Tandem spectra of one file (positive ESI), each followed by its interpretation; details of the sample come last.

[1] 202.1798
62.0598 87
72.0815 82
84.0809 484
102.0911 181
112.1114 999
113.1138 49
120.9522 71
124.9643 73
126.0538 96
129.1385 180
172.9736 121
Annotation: The ion is C11H24NO2+. It comes off at 0.8 min.
Possible structures for C11H23NO2 [M+H]+ (probability): 4-Hydroxy-1-(2-hydroxyethyl)-2,2,6,6-tetramethylpiperidine, CC1(C)CC(O)CC(C)(C)N1CCO (40%) | other (60%)
Peaks: 112.1114: C7H14N+ (C4H10O2 lost) | 102.0911: C5H12NO+ | 84.0809: C5H10N+ | 72.0815: C4H10N+ | 62.0598: C2H8NO+

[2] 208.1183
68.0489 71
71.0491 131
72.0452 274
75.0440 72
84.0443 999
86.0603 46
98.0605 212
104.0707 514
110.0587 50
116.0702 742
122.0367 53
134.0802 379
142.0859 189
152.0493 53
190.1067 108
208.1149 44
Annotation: The ion is C8H18NO5+. It comes off at 1.3 min.
Peaks: 190.1067: C8H16NO4+ (H2O lost) | 142.0859: C7H12NO2+ (CH6O3 lost) | 134.0802: C5H12NO3+ (C3H6O2 lost) | 116.0702: C5H10NO2+ (C3H8O3 lost) | 104.0707: C4H10NO2+ | 98.0605: C5H8NO+ | 86.0603: C4H8NO+ | 84.0443: C4H6NO+ | 75.0440: C3H7O2+ | 72.0452: C3H6NO+ | 71.0491: C4H7O+ | 68.0489: C4H6N+

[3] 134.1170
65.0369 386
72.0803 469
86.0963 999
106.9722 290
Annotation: C6H16NO2+; most likely C6H15NO2 as [M+H]+. No structure assigned. It comes off at 1.5 min.
Peaks: 86.0963: C5H12N+ (CH4O2 lost) | 72.0803: C4H10N+ (C2H6O2 lost)

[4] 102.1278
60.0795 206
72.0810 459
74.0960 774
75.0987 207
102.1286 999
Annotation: C6H16N+; most likely C6H15N as [M+H]+. No structure assigned. It comes off at 1.7 min.
Possible structures for C6H15N [M+H]+ (probability): Triethylamine, CCN(CC)CC (43%) | hexylamine, CCCCCCN (12%) | other (45%)
Peaks: 102.1286: C6H16N+ (precursor) | 74.0960: C4H12N+ (C2H4 lost) | 72.0810: C4H10N+ (C2H6 lost)

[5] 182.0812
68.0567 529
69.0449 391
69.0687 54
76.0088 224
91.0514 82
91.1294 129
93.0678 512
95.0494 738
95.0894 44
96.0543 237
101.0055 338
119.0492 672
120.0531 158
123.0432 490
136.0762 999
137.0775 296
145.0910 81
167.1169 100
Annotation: C9H12NO3+; most likely C9H11NO3 as [M+H]+. No structure assigned. It comes off at 1.8 min.
Possible structures for C9H11NO3 [M+H]+ (probability): Tyrosine, NC(Cc1ccc(O)cc1)C(=O)O (21%) | o-Tyrosine, NC(Cc1ccccc1O)C(=O)O (8%) | 1-(aminomethyl)-1,3-dihydro-2-benzofuran-4,5-diol, NCC1OCc2c1ccc(O)c2O (4%) | 3-Hydroxyphenylalanine, NC(Cc1cccc(O)c1)C(=O)O (4%) | other (63%)
Peaks: 136.0762: C8H10NO+ (CH2O2 lost) | 123.0432: C7H7O2+ (C2H5NO lost) | 119.0492: C8H7O+ (CH5NO2 lost) | 95.0494: C6H7O+ (C3H5NO2 lost)

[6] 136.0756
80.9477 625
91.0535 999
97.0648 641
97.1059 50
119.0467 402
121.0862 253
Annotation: The ion is C8H10NO+. It comes off at 1.9 min.
Peaks: 97.0648: C6H9O+ (C2HN lost) | 91.0535: C7H7+ (CH3NO lost)

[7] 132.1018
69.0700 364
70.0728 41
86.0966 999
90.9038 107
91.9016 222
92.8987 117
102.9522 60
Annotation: C6H14NO2+; most likely C6H13NO2 as [M+H]+. No structure assigned. It comes off at 2.0 min.
Possible structures for C6H13NO2 [M+H]+ (probability): Leucine, CC(C)CC(N)C(=O)O (34%) | Norleucine, CCCCC(N)C(=O)O (6%) | Isoleucine, CCC(C)C(N)C(=O)O (5%) | other (55%)
Peaks: 86.0966: C5H12N+ (CH2O2 lost) | 69.0700: C5H9+ (CH5NO2 lost)

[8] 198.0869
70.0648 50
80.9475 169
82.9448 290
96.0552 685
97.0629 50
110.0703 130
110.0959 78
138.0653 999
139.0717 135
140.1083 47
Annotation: C8H12N3O3+; most likely C8H11N3O3 as [M+H]+. No structure assigned. It comes off at 2.1 min.
Possible structures for C8H11N3O3 [M+H]+ (probability): 3-(2-acetamido-1H-imidazol-5-yl)propanoic acid, CC(=O)Nc1ncc(CCC(=O)O)[nH]1 (18%) | CC(=O)Nc1nc[nH]c1CCC(=O)O (in silico) (3%) | other (79%)
Peaks: 138.0653: C6H8N3O+ (C2H4O2 lost) | 110.0959: C7H12N+ (CN2O3 lost) | 110.0703: C5H8N3+ (C3H4O3 lost) | 96.0552: C4H6N3+ | 70.0648: C4H8N+

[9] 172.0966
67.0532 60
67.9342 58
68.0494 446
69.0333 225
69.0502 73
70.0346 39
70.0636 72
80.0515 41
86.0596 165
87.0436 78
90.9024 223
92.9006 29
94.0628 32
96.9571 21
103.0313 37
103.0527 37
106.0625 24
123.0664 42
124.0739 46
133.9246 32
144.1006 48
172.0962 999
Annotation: C8H14NO3+; most likely C8H13NO3 as [M+H]+. No structure assigned. It comes off at 2.4 min.
Possible structures (probability): 1,7.alpha.-Diepialexine, OCC1C(O)C(O)C2C(O)CCN12 as [M+H-H2O]+ (7%) | Amphorogynine D, O=C(O)C1CCN2CC(O)CC12 as [M+H]+ (5%) | other (88%)
Peaks: 172.0962: C8H14NO3+ (precursor) | 87.0436: C4H7O2+ (C4H7NO lost) | 86.0596: C4H8NO+ (C4H6O2 lost) | 69.0333: C4H5O+ | 68.0494: C4H6N+ | 67.0532: C5H7+

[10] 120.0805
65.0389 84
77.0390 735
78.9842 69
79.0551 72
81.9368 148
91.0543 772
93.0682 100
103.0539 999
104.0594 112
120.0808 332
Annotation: The ion is C8H10N+. It comes off at 3.6 min.
Peaks: 120.0808: C8H10N+ (precursor) | 103.0539: C8H7+ (NH3 lost) | 91.0543: C7H7+ (CH3N lost) | 77.0390: C6H5+ (C2H5N lost) | 65.0389: C5H5+ (C3H5N lost)

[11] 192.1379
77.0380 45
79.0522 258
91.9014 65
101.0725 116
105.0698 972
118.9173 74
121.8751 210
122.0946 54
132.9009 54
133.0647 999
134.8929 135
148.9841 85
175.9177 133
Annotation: The ion is C12H18NO+. It comes off at 3.6 min.
Peaks: 133.0647: C9H9O+ (C3H9N lost) | 105.0698: C8H9+ (C4H9NO lost) | 77.0380: C6H5+

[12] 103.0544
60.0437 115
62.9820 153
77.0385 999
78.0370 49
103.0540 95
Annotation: The ion is C8H7+. It comes off at 3.7 min.
Peaks: 103.0540: C8H7+ (precursor) | 77.0385: C6H5+ (C2H2 lost)

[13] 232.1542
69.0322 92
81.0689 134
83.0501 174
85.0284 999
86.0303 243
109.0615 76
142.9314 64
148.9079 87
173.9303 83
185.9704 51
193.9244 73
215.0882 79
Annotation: The ion is C11H22NO4+. It comes off at 4.7 min.
Peaks: 85.0284: C4H5O2+ | 81.0689: C6H9+

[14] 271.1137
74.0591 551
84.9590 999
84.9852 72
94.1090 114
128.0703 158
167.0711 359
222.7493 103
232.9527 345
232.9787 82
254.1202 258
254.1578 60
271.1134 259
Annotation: Unassigned. It comes off at 4.9 min.

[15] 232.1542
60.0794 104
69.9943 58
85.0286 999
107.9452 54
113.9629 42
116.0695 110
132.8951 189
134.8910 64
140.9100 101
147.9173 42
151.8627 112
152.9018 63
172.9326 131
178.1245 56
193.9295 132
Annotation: The ion is C11H22NO4+. It comes off at 5.2 min.
Peaks: 116.0695: C5H10NO2+ | 85.0286: C4H5O2+

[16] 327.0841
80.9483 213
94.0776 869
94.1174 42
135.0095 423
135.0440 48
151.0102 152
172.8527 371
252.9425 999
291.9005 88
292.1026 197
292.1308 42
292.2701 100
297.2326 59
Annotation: Unknown. It comes off at 5.7 min.

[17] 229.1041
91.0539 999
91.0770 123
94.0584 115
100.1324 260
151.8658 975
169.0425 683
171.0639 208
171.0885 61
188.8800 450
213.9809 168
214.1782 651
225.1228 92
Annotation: No confident match or formula. It comes off at 8.0 min.

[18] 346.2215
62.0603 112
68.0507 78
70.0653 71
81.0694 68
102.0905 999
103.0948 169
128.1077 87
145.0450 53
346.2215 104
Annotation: C17H32NO6+; most likely C17H31NO6 as [M+H]+. No structure assigned. It comes off at 8.4 min.
Possible structures for C17H31NO6 [M+H]+ (probability): CC1(C)CC(OC(=O)CCC(=O)OCCO)CC(C)(C)N1CCO (in silico) (16%) | CC1(C)CC(OCCOC(=O)CCC(=O)O)CC(C)(C)N1CCO (in silico) (5%) | other (79%)
Peaks: 346.2215: C17H32NO6+ (precursor) | 128.1077: C7H14NO+ | 102.0905: C5H12NO+ | 81.0694: C6H9+ | 70.0653: C4H8N+ | 62.0603: C2H8NO+

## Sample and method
Species: Homo sapiens
Mass spectrometer: 6540 Q-TOF LC/MS
Material: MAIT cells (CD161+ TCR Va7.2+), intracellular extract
Time: 16 h
Treatment: IL-12/IL-18 cytokines
Study: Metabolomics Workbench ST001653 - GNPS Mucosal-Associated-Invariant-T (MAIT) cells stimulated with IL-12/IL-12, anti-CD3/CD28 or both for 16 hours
